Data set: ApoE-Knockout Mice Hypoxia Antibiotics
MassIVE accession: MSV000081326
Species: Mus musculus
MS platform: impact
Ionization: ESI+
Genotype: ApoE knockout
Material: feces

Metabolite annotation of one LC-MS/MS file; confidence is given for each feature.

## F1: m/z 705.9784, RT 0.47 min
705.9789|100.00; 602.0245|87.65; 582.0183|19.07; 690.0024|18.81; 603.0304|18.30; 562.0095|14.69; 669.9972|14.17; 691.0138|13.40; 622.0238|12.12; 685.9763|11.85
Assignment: Level 4: C19H22FNO20S2 | [M+K]+.
Assigned peaks: 705.9789: C19H22FKNO20S2+ (precursor); 685.9763: C19H21KNO20S2+ loss of HF; 622.0238: C18H21FNO18S2+ loss of CHKO2

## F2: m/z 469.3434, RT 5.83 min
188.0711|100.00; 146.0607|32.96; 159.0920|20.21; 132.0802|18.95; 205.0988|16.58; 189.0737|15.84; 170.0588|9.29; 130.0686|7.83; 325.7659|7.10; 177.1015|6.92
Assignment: Likely formula C29H44N2O3 ([M+H]+, ion C29H45N2O3+). Estimated probability 0.96.
Assigned peaks: 205.0988: C11H13N2O2+; 188.0711: C11H10NO2+; 177.1015: C10H13N2O+; 159.0920: C10H11N2+; 146.0607: C9H8NO+; 132.0802: C9H10N+

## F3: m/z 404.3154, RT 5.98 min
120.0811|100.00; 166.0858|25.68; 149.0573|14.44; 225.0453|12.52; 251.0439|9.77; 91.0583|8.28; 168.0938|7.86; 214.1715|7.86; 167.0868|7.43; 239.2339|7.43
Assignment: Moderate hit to Phe-C16:0, CCCCCCCCCCCCCCCC(=O)NC(Cc1ccccc1)C(=O)O; C25H41NO3 as [M+H]+. The formula is firmer than the structure. Could also be FA 16:0 amide of phenylalanine.
Assigned peaks: 166.0858: C9H12NO2+; 120.0811: C8H10N+

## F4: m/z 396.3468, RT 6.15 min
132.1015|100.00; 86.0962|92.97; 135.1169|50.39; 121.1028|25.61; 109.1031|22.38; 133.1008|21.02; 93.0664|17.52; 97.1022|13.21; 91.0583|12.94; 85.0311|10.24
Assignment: Tentative: FA 18:1 amide of leucine (C24H45NO3, [M+H]+).
Assigned peaks: 135.1169: C10H15+; 133.1008: C10H13+; 132.1015: C6H14NO2+; 121.1028: C9H13+; 97.1022: C7H13+; 86.0962: C5H12N+
